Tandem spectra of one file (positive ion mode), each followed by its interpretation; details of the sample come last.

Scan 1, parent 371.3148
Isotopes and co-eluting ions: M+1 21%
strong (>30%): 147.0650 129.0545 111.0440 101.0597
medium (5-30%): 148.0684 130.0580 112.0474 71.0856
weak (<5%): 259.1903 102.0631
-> Putatively Di(2-ethylhexyl) adipate (C22H42O4, [M+H]+): C(C)CCC(CC)COC(=O)CCCCC(=O)OCC(CC)CCCC. (Lipids and lipid-like molecules / Fatty Acyls). RT 1300 s. Energy setting: 25.
Peak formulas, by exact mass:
  71.0856 = C5H11+
  101.0597 = C5H9O2+
  111.0440 = C6H7O2+
  129.0545 = C6H9O3+
  147.0650 = C6H11O4+
  259.1903 = C14H27O4+ (C8H16 lost)

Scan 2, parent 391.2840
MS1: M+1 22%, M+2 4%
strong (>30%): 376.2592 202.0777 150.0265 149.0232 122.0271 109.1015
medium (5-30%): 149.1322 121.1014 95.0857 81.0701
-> Tentative composition C24H39O4+. Confidence 0.90. RT 1256 s. Energy setting: 25.
Peak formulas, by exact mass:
  81.0701 = C6H9+
  95.0857 = C7H11+
  109.1015 = C8H13+
  121.1014 = C9H13+
  149.0232 = C8H5O3+
  149.1322 = C11H17+
  376.2592 = C23H36O4+•

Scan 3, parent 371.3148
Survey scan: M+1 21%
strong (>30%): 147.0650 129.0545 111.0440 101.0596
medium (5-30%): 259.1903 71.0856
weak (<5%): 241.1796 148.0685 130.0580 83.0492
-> Putatively Di(2-ethylhexyl) adipate (C22H42O4, [M+H]+): CCCCC(CC)COC(=O)CCCCC(=O)OCC(CC)CCCC. Belongs to Lipids and lipid-like molecules / Fatty Acyls. RT 1274 s. Energy setting: 25.
Peak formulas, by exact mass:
  71.0856 = C5H11+
  83.0492 = C5H7O+
  101.0596 = C5H9O2+
  111.0440 = C6H7O2+
  129.0545 = C6H9O3+
  147.0650 = C6H11O4+
  241.1796 = C14H25O3+ (C8H18O lost)
  259.1903 = C14H27O4+ (C8H16 lost)

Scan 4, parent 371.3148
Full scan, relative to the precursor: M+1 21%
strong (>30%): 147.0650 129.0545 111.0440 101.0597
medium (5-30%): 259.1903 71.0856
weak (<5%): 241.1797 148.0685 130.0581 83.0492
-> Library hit: Di(2-ethylhexyl) adipate; C22H42O4; [M+H]+; CCCCC(CC)COC(=O)CCCCC(=O)OCC(CC)CCCC. Compound class: Fatty Acyls. RT 1255 s. Energy setting: 25.
Peak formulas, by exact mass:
  71.0856 = C5H11+
  83.0492 = C5H7O+
  101.0597 = C5H9O2+
  111.0440 = C6H7O2+
  129.0545 = C6H9O3+
  147.0650 = C6H11O4+
  241.1797 = C14H25O3+ (C8H18O lost)
  259.1903 = C14H27O4+ (C8H16 lost)

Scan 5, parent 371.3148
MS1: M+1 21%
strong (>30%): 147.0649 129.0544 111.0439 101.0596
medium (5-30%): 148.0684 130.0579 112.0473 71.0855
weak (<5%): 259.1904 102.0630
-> Di(2-ethylhexyl) adipate, C22H42O4, [M+H]+, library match (level 2). SMILES C(CCCC(=O)OCC(CC)CCCC)C(=O)OCC(CC)CCCC. Compound class: Lipids and lipid-like molecules / Fatty Acyls. RT 1282 s. Energy setting: 25.
Peak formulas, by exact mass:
  71.0855 = C5H11+
  101.0596 = C5H9O2+
  111.0439 = C6H7O2+
  129.0544 = C6H9O3+
  147.0649 = C6H11O4+
  259.1904 = C14H27O4+ (C8H16 lost)

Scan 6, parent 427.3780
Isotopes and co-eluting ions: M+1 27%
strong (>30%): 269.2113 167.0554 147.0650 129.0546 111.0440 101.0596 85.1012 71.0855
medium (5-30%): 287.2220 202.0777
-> C26H51O4+; most likely C26H50O4 as [M+H]+. No structure assigned. Class: Fatty Acyls. Confidence 0.98. RT 1318 s. Energy setting: 25.
Peak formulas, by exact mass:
  71.0855 = C5H11+
  85.1012 = C6H13+
  101.0596 = C5H9O2+
  111.0440 = C6H7O2+
  129.0546 = C6H9O3+
  147.0650 = C6H11O4+
  269.2113 = C16H29O3+ (C10H22O lost)
  287.2220 = C16H31O4+ (C10H20 lost)
Candidates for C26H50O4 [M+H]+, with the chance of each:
  bis(8-methylnonyl) hexanedioate, CC(C)CCCCCCCOC(=O)CCCCC(=O)OCCCCCCCC(C)C, p=0.21
  didecyl hexanedioate, CCCCCCCCCCOC(=O)CCCCC(=O)OCCCCCCCCCC, p=0.05
  CC(C)CCCC(C)CCOC(=O)CCCCC(=O)OCCC(C)CCCC(C)C (in silico), p=0.04
  bis(5-methyl-2-propan-2-ylhexyl) hexanedioate, CC(C)CCC(COC(=O)CCCCC(=O)OCC(CCC(C)C)C(C)C)C(C)C, p=0.04
  bis(2-ethyloctyl) hexanedioate, CCCCCCC(CC)COC(=O)CCCCC(=O)OCC(CC)CCCCCC, p=0.04
  something else, p=0.62

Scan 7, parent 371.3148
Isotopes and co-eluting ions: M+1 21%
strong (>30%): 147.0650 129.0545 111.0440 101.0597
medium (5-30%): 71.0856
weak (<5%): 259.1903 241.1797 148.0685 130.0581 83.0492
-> [M+H]+ of Di(2-ethylhexyl) adipate (C22H42O4); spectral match. CCCCC(CC)COC(=O)CCCCC(=O)OCC(CC)CCCC. (Lipids and lipid-like molecules > Fatty Acyls). RT 1300 s. Energy setting: 25.
Peak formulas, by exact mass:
  71.0856 = C5H11+
  83.0492 = C5H7O+
  101.0597 = C5H9O2+
  111.0440 = C6H7O2+
  129.0545 = C6H9O3+
  147.0650 = C6H11O4+
  241.1797 = C14H25O3+ (C8H18O lost)
  259.1903 = C14H27O4+ (C8H16 lost)

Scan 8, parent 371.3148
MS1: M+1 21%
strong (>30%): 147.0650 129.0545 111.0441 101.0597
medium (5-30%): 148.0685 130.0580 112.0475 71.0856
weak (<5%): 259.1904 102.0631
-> Neutral formula C22H42O4 ([M+H]+); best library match Di(2-ethylhexyl) adipate, SMILES CCCCC(CC)COC(=O)CCCCC(=O)OCC(CC)CCCC. Class: Lipids and lipid-like molecules / Fatty Acyls. RT 1274 s. Energy setting: 25.
Peak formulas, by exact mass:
  71.0856 = C5H11+
  101.0597 = C5H9O2+
  111.0441 = C6H7O2+
  129.0545 = C6H9O3+
  147.0650 = C6H11O4+
  259.1904 = C14H27O4+ (C8H16 lost)

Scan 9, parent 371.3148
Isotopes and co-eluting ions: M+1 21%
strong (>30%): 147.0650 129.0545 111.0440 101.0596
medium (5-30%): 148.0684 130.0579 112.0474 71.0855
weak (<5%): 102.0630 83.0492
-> [M+H]+, C22H42O4, C(C)C(CCCC)COC(=O)CCCCC(=O)OCC(CC)CCCC, Di(2-ethylhexyl) adipate [level 2]. (Lipids and lipid-like molecules / Fatty Acyls). RT 1309 s. Energy setting: 25.
Peak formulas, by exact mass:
  71.0855 = C5H11+
  83.0492 = C5H7O+
  101.0596 = C5H9O2+
  111.0440 = C6H7O2+
  129.0545 = C6H9O3+
  147.0650 = C6H11O4+

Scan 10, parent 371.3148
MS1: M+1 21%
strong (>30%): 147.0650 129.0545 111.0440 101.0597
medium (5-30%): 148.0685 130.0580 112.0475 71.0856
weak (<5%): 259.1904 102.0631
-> Level 2: Di(2-ethylhexyl) adipate | C22H42O4 | [M+H]+ | CCCCC(CC)COC(=O)CCCCC(=O)OCC(CC)CCCC. Belongs to Lipids and lipid-like molecules / Fatty Acyls. RT 1247 s. Energy setting: 25.
Peak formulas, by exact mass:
  71.0856 = C5H11+
  101.0597 = C5H9O2+
  111.0440 = C6H7O2+
  129.0545 = C6H9O3+
  147.0650 = C6H11O4+
  259.1904 = C14H27O4+ (C8H16 lost)

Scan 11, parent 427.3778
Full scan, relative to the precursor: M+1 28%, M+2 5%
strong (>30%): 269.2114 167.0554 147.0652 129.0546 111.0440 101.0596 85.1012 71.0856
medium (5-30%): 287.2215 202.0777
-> C26H51O4+; most likely C26H50O4 as [M+H]+. No structure assigned. Class: Fatty Acyls. Confidence 0.99. RT 1266 s. Energy setting: 25.
Peak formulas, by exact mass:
  71.0856 = C5H11+
  85.1012 = C6H13+
  101.0596 = C5H9O2+
  111.0440 = C6H7O2+
  129.0546 = C6H9O3+
  147.0652 = C6H11O4+
  269.2114 = C16H29O3+ (C10H22O lost)
  287.2215 = C16H31O4+ (C10H20 lost)
Candidates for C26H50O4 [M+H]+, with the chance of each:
  bis(8-methylnonyl) hexanedioate, CC(C)CCCCCCCOC(=O)CCCCC(=O)OCCCCCCCC(C)C, p=0.21
  didecyl hexanedioate, CCCCCCCCCCOC(=O)CCCCC(=O)OCCCCCCCCCC, p=0.05
  CC(C)CCCC(C)CCOC(=O)CCCCC(=O)OCCC(C)CCCC(C)C (in silico), p=0.04
  bis(5-methyl-2-propan-2-ylhexyl) hexanedioate, CC(C)CCC(COC(=O)CCCCC(=O)OCC(CCC(C)C)C(C)C)C(C)C, p=0.04
  bis(2-ethyloctyl) hexanedioate, CCCCCCC(CC)COC(=O)CCCCC(=O)OCC(CC)CCCCCC, p=0.04
  something else, p=0.62

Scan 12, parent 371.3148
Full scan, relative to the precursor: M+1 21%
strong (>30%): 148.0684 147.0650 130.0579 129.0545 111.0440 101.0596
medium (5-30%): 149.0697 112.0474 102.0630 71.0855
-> Formula C22H42O4, ion [M+H]+. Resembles Di(2-ethylhexyl) adipate (CCCCC(CC)COC(=O)CCCCC(=O)OCC(CC)CCCC) but not peak for peak; possibly an isomer. (Lipids and lipid-like molecules > Fatty Acyls). RT 1300 s. Energy setting: 25.
Peak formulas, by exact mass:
  71.0855 = C5H11+
  101.0596 = C5H9O2+
  111.0440 = C6H7O2+
  129.0545 = C6H9O3+
  147.0650 = C6H11O4+

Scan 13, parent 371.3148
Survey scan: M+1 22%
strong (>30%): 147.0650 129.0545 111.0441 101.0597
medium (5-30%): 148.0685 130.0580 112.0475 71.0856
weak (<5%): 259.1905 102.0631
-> [M+H]+ of Di(2-ethylhexyl) adipate (C22H42O4); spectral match. CCCCC(CC)COC(=O)CCCCC(=O)OCC(CC)CCCC. (Lipids and lipid-like molecules > Fatty Acyls). RT 1238 s. Energy setting: 25.
Peak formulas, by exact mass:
  71.0856 = C5H11+
  101.0597 = C5H9O2+
  111.0441 = C6H7O2+
  129.0545 = C6H9O3+
  147.0650 = C6H11O4+
  259.1905 = C14H27O4+ (C8H16 lost)

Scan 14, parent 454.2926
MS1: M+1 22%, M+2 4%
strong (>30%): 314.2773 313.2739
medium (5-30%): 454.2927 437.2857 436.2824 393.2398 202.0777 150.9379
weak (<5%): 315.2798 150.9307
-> Lipid: LPE 16:0 (C21H44NO7P, [M+H]+). RT 1316 s. Energy setting: 25.
Peak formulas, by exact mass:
  313.2739 = C19H37O3+ (C2H8NO4P lost)
  393.2398 = C19H38O6P+ (C2H7NO lost)
  436.2824 = C21H43NO6P+ (H2O lost)
  454.2927 = C21H45NO7P+ precursor

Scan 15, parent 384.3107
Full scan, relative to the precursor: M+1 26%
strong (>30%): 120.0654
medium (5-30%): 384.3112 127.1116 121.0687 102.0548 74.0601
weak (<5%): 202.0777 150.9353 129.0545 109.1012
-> C22H41NO4, [M+H]+: FA 18:1 amide of threonine or an isomer (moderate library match). Belongs to N-acyl amide. RT 1321 s. Energy setting: 25.
Peak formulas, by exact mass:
  74.0601 = C3H8NO+
  102.0548 = C4H8NO2+
  109.1012 = C8H13+
  120.0654 = C4H10NO3+
  384.3112 = C22H42NO4+ precursor

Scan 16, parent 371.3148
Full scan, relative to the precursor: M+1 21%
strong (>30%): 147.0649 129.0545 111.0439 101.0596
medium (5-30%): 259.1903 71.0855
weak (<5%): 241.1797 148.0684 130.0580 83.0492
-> [M+H]+ of Di(2-ethylhexyl) adipate (C22H42O4); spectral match. CCCCC(CC)COC(=O)CCCCC(=O)OCC(CC)CCCC. Belongs to Lipids and lipid-like molecules > Fatty Acyls. RT 1247 s. Energy setting: 25.
Peak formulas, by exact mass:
  71.0855 = C5H11+
  83.0492 = C5H7O+
  101.0596 = C5H9O2+
  111.0439 = C6H7O2+
  129.0545 = C6H9O3+
  147.0649 = C6H11O4+
  241.1797 = C14H25O3+ (C8H18O lost)
  259.1903 = C14H27O4+ (C8H16 lost)

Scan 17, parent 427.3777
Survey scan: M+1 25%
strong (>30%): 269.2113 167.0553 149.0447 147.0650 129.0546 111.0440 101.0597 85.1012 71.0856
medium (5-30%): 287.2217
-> C26H51O4+; most likely C26H50O4 as [M+H]+. No structure assigned. Class: Fatty Acyls. Confidence 0.99. RT 1291 s. Energy setting: 25.
Peak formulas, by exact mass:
  71.0856 = C5H11+
  85.1012 = C6H13+
  101.0597 = C5H9O2+
  111.0440 = C6H7O2+
  129.0546 = C6H9O3+
  147.0650 = C6H11O4+
  269.2113 = C16H29O3+ (C10H22O lost)
  287.2217 = C16H31O4+ (C10H20 lost)
Candidates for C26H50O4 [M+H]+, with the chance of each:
  bis(8-methylnonyl) hexanedioate, CC(C)CCCCCCCOC(=O)CCCCC(=O)OCCCCCCCC(C)C, p=0.21
  didecyl hexanedioate, CCCCCCCCCCOC(=O)CCCCC(=O)OCCCCCCCCCC, p=0.05
  CC(C)CCCC(C)CCOC(=O)CCCCC(=O)OCCC(C)CCCC(C)C (in silico), p=0.04
  bis(5-methyl-2-propan-2-ylhexyl) hexanedioate, CC(C)CCC(COC(=O)CCCCC(=O)OCC(CCC(C)C)C(C)C)C(C)C, p=0.04
  bis(2-ethyloctyl) hexanedioate, CCCCCCC(CC)COC(=O)CCCCC(=O)OCC(CC)CCCCCC, p=0.04
  something else, p=0.62

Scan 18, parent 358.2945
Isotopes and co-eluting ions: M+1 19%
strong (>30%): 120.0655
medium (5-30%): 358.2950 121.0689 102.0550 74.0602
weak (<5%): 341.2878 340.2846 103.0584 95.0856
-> C20H39NO4, seen as [M+H]+. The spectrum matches Thr-C16:0, CCCCCCCCCCCCCCCC(=O)NC(C(=O)O)C(C)O (MSI level 2). Chain, branch and double-bond positions are not determined. RT 1268 s. Energy setting: 25.
Peak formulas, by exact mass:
  74.0602 = C3H8NO+
  95.0856 = C7H11+
  102.0550 = C4H8NO2+
  120.0655 = C4H10NO3+
  340.2846 = C20H38NO3+ (H2O lost)
  358.2950 = C20H40NO4+ precursor

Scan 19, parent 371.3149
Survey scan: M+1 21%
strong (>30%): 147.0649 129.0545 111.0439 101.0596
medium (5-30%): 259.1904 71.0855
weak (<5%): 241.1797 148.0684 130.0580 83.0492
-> C22H42O4, seen as [M+H]+. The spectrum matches Di(2-ethylhexyl) adipate, CCCCC(CC)COC(=O)CCCCC(=O)OCC(CC)CCCC (MSI level 2). Class: Lipids and lipid-like molecules / Fatty Acyls. RT 1329 s. Energy setting: 25.
Peak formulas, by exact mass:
  71.0855 = C5H11+
  83.0492 = C5H7O+
  101.0596 = C5H9O2+
  111.0439 = C6H7O2+
  129.0545 = C6H9O3+
  147.0649 = C6H11O4+
  241.1797 = C14H25O3+ (C8H18O lost)
  259.1904 = C14H27O4+ (C8H16 lost)

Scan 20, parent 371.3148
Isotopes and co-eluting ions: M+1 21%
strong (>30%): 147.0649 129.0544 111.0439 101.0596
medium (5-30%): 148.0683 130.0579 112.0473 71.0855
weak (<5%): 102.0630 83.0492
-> C22H42O4, seen as [M+H]+. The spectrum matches Di(2-ethylhexyl) adipate, CCC(CCCC)COC(=O)CCCCC(=O)OCC(CC)CCCC (MSI level 2). (Fatty Acyls). RT 1228 s. Energy setting: 25.
Peak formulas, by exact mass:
  71.0855 = C5H11+
  83.0492 = C5H7O+
  101.0596 = C5H9O2+
  111.0439 = C6H7O2+
  129.0544 = C6H9O3+
  147.0649 = C6H11O4+

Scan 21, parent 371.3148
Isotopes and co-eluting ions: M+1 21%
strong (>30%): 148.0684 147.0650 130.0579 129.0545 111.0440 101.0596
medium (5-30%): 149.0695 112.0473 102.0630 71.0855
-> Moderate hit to Di(2-ethylhexyl) adipate, CCCCC(CC)COC(=O)CCCCC(=O)OCC(CC)CCCC; C22H42O4 as [M+H]+. The formula is firmer than the structure. (Lipids and lipid-like molecules / Fatty Acyls). RT 1275 s. Energy setting: 25.
Peak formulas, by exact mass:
  71.0855 = C5H11+
  101.0596 = C5H9O2+
  111.0440 = C6H7O2+
  129.0545 = C6H9O3+
  147.0650 = C6H11O4+

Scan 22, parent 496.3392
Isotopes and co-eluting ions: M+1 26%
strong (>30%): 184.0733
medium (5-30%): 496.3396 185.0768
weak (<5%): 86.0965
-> Ion formula C24H51NO7P+; adduct and structure open. Class: Glycerophospholipids. Confidence 0.99. RT 1293 s. Energy setting: 25.
Peak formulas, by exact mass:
  184.0733 = C5H15NO4P+
  496.3396 = C24H51NO7P+ precursor

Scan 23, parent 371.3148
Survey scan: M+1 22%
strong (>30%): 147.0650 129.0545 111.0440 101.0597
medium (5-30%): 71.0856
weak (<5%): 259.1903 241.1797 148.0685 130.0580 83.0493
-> Neutral formula C22H42O4 ([M+H]+); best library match Di(2-ethylhexyl) adipate, SMILES CCCCC(CC)COC(=O)CCCCC(=O)OCC(CC)CCCC. (Fatty Acyls). RT 1237 s. Energy setting: 25.
Peak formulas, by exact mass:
  71.0856 = C5H11+
  83.0493 = C5H7O+
  101.0597 = C5H9O2+
  111.0440 = C6H7O2+
  129.0545 = C6H9O3+
  147.0650 = C6H11O4+
  241.1797 = C14H25O3+ (C8H18O lost)
  259.1903 = C14H27O4+ (C8H16 lost)

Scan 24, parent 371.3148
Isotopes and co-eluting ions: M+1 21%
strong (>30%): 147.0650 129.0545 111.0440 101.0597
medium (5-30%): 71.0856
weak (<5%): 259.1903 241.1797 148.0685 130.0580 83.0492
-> Di(2-ethylhexyl) adipate, C22H42O4, [M+H]+, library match (level 2). SMILES CCCCC(CC)COC(=O)CCCCC(=O)OCC(CC)CCCC. Class: Fatty Acyls. RT 1228 s. Energy setting: 25.
Peak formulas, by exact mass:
  71.0856 = C5H11+
  83.0492 = C5H7O+
  101.0597 = C5H9O2+
  111.0440 = C6H7O2+
  129.0545 = C6H9O3+
  147.0650 = C6H11O4+
  241.1797 = C14H25O3+ (C8H18O lost)
  259.1903 = C14H27O4+ (C8H16 lost)

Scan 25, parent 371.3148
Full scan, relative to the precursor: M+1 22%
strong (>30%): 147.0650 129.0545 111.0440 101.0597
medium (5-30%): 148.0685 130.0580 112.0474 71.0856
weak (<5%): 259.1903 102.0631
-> [M+H]+, C22H42O4, CCCCC(CC)COC(=O)CCCCC(=O)OCC(CC)CCCC, Di(2-ethylhexyl) adipate [level 2]. Class: Lipids and lipid-like molecules > Fatty Acyls. RT 1265 s. Energy setting: 25.
Peak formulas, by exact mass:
  71.0856 = C5H11+
  101.0597 = C5H9O2+
  111.0440 = C6H7O2+
  129.0545 = C6H9O3+
  147.0650 = C6H11O4+
  259.1903 = C14H27O4+ (C8H16 lost)

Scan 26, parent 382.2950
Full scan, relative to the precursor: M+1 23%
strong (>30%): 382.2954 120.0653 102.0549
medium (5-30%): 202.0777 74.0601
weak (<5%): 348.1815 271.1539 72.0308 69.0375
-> Ion formula C22H40NO4+; adduct and structure open. Confidence 1.00. RT 1267 s. Energy setting: 25.
Peak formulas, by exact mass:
  74.0601 = C3H8NO+
  102.0549 = C4H8NO2+
  120.0653 = C4H10NO3+
  382.2954 = C22H40NO4+ precursor

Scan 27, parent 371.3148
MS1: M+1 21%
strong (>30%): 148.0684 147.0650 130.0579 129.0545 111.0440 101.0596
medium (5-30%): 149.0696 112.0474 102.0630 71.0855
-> Level 3: C22H42O4 | [M+H]+ | Di(2-ethylhexyl) adipate or isomer | CCCCC(CC)COC(=O)CCCCC(=O)OCC(CC)CCCC. (Lipids and lipid-like molecules > Fatty Acyls). RT 1283 s. Energy setting: 25.
Peak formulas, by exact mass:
  71.0855 = C5H11+
  101.0596 = C5H9O2+
  111.0440 = C6H7O2+
  129.0545 = C6H9O3+
  147.0650 = C6H11O4+

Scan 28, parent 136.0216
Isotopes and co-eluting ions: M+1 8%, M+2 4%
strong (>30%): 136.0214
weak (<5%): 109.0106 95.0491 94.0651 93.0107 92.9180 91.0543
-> Ion formula C7H6NS+; adduct and structure open. Class: Benzothiazoles. Confidence 0.97. RT 1248 s. Energy setting: 25.
Peak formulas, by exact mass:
  109.0106 = C6H5S+ (HCN lost)
  136.0214 = C7H6NS+ precursor

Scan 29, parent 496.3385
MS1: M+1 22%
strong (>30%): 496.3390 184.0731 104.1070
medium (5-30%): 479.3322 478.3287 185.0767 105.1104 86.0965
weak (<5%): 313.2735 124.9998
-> Fragments are those of a lysophosphatidylcholine. Mass fits LPC 16:0, C24H50NO7P, as [M+H]+. RT 1322 s. Energy setting: 25.
Peak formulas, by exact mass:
  86.0965 = C5H12N+
  104.1070 = C5H14NO+
  184.0731 = C5H15NO4P+
  478.3287 = C24H49NO6P+ (H2O lost)
  496.3390 = C24H51NO7P+ precursor

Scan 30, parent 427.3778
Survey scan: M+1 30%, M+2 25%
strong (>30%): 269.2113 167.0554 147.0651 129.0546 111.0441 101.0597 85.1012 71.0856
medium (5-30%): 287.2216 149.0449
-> C26H51O4+; most likely C26H50O4 as [M+H]+. No structure assigned. Class: Fatty Acyls. Confidence 0.99. RT 1255 s. Energy setting: 25.
Peak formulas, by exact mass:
  71.0856 = C5H11+
  85.1012 = C6H13+
  101.0597 = C5H9O2+
  111.0441 = C6H7O2+
  129.0546 = C6H9O3+
  147.0651 = C6H11O4+
  269.2113 = C16H29O3+ (C10H22O lost)
  287.2216 = C16H31O4+ (C10H20 lost)
Candidates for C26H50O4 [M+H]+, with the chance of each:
  bis(8-methylnonyl) hexanedioate, CC(C)CCCCCCCOC(=O)CCCCC(=O)OCCCCCCCC(C)C, p=0.21
  didecyl hexanedioate, CCCCCCCCCCOC(=O)CCCCC(=O)OCCCCCCCCCC, p=0.05
  CC(C)CCCC(C)CCOC(=O)CCCCC(=O)OCCC(C)CCCC(C)C (in silico), p=0.04
  bis(5-methyl-2-propan-2-ylhexyl) hexanedioate, CC(C)CCC(COC(=O)CCCCC(=O)OCC(CCC(C)C)C(C)C)C(C)C, p=0.04
  bis(2-ethyloctyl) hexanedioate, CCCCCCC(CC)COC(=O)CCCCC(=O)OCC(CC)CCCCCC, p=0.04
  something else, p=0.62

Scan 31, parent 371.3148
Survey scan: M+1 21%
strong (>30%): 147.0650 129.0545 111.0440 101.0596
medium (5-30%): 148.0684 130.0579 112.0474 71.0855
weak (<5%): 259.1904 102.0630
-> [M+H]+, C22H42O4, CCCCC(CC)COC(=O)CCCCC(=O)OCC(CC)CCCC, Di(2-ethylhexyl) adipate [level 2]. Compound class: Lipids and lipid-like molecules / Fatty Acyls. RT 1255 s. Energy setting: 25.
Peak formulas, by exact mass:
  71.0855 = C5H11+
  101.0596 = C5H9O2+
  111.0440 = C6H7O2+
  129.0545 = C6H9O3+
  147.0650 = C6H11O4+
  259.1904 = C14H27O4+ (C8H16 lost)

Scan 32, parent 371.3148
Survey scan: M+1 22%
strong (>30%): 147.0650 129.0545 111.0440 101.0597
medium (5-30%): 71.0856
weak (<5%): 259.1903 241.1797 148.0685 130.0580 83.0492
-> [M+H]+ of Di(2-ethylhexyl) adipate (C22H42O4); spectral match. CCCCC(CC)COC(=O)CCCCC(=O)OCC(CC)CCCC. Compound class: Fatty Acyls. RT 1265 s. Energy setting: 25.
Peak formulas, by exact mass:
  71.0856 = C5H11+
  83.0492 = C5H7O+
  101.0597 = C5H9O2+
  111.0440 = C6H7O2+
  129.0545 = C6H9O3+
  147.0650 = C6H11O4+
  241.1797 = C14H25O3+ (C8H18O lost)
  259.1903 = C14H27O4+ (C8H16 lost)

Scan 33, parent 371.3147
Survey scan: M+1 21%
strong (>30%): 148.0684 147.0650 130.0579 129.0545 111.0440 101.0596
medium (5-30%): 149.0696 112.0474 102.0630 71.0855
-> Level 3: C22H42O4 | [M+H]+ | Di(2-ethylhexyl) adipate or isomer | C(OC(=O)CCCCC(=O)OCC(CC)CCCC)C(CC)CCCC. Compound class: Lipids and lipid-like molecules > Fatty Acyls. RT 1309 s. Energy setting: 25.
Peak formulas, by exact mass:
  71.0855 = C5H11+
  101.0596 = C5H9O2+
  111.0440 = C6H7O2+
  129.0545 = C6H9O3+
  147.0650 = C6H11O4+

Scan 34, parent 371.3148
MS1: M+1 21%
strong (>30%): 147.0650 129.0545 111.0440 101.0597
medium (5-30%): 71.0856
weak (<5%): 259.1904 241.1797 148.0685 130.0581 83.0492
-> [M+H]+ of Di(2-ethylhexyl) adipate (C22H42O4); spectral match. CCCCC(CC)COC(=O)CCCCC(=O)OCC(CC)CCCC. Compound class: Fatty Acyls. RT 1282 s. Energy setting: 25.
Peak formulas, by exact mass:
  71.0856 = C5H11+
  83.0492 = C5H7O+
  101.0597 = C5H9O2+
  111.0440 = C6H7O2+
  129.0545 = C6H9O3+
  147.0650 = C6H11O4+
  241.1797 = C14H25O3+ (C8H18O lost)
  259.1904 = C14H27O4+ (C8H16 lost)

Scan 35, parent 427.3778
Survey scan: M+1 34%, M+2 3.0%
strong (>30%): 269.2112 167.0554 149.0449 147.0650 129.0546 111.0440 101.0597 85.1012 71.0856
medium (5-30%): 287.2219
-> C26H51O4+; most likely C26H50O4 as [M+H]+. No structure assigned. Class: Fatty Acyls. Confidence 0.99. RT 1283 s. Energy setting: 25.
Peak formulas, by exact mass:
  71.0856 = C5H11+
  85.1012 = C6H13+
  101.0597 = C5H9O2+
  111.0440 = C6H7O2+
  129.0546 = C6H9O3+
  147.0650 = C6H11O4+
  269.2112 = C16H29O3+ (C10H22O lost)
  287.2219 = C16H31O4+ (C10H20 lost)
Candidates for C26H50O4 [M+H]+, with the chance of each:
  bis(8-methylnonyl) hexanedioate, CC(C)CCCCCCCOC(=O)CCCCC(=O)OCCCCCCCC(C)C, p=0.21
  didecyl hexanedioate, CCCCCCCCCCOC(=O)CCCCC(=O)OCCCCCCCCCC, p=0.05
  CC(C)CCCC(C)CCOC(=O)CCCCC(=O)OCCC(C)CCCC(C)C (in silico), p=0.04
  bis(5-methyl-2-propan-2-ylhexyl) hexanedioate, CC(C)CCC(COC(=O)CCCCC(=O)OCC(CCC(C)C)C(C)C)C(C)C, p=0.04
  bis(2-ethyloctyl) hexanedioate, CCCCCCC(CC)COC(=O)CCCCC(=O)OCC(CC)CCCCCC, p=0.04
  something else, p=0.62

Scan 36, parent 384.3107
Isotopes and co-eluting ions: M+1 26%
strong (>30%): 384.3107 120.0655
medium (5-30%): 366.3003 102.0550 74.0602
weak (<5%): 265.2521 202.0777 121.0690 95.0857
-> Ion formula C22H42NO4+; adduct and structure open. Class: Carboxylic acids and derivatives. Confidence 1.00. RT 1320 s. Energy setting: 25.
Peak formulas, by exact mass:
  74.0602 = C3H8NO+
  102.0550 = C4H8NO2+
  120.0655 = C4H10NO3+
  366.3003 = C22H40NO3+ (H2O lost)
  384.3107 = C22H42NO4+ precursor

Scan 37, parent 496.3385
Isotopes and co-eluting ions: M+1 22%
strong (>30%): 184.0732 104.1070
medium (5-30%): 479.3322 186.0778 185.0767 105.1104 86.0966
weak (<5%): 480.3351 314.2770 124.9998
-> Fragments are those of a lysophosphatidylcholine. Mass fits LPC 16:0, C24H50NO7P, as [M+H]+. Branching and the place of the chain on the backbone are not determined. RT 1322 s. Energy setting: 25.
Peak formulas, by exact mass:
  86.0966 = C5H12N+
  104.1070 = C5H14NO+
  184.0732 = C5H15NO4P+

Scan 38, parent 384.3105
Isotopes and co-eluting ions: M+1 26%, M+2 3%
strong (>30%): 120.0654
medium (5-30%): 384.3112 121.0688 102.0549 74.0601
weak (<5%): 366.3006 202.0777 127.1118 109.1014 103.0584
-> FA 18:1 amide of threonine, C22H41NO4, [M+H]+ (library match). The isomer FA 18:1 amide of homoserine fits about as well. Belongs to N-acyl amide. RT 1302 s. Energy setting: 25.
Peak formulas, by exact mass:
  74.0601 = C3H8NO+
  102.0549 = C4H8NO2+
  109.1014 = C8H13+
  120.0654 = C4H10NO3+
  366.3006 = C22H40NO3+ (H2O lost)
  384.3112 = C22H42NO4+ precursor

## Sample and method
Source: Homo sapiens
Instrument: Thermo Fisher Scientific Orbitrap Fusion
Material: infant stool
Extract: methanol
Clinical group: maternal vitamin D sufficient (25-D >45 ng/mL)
Run details: chromatography: Reversed phase; Phenomenex Luna C18 (100 mm x 1 mm, 3-micron, 100 angstrom Pore); sample source: Infant Stool MS Ionization
Dataset: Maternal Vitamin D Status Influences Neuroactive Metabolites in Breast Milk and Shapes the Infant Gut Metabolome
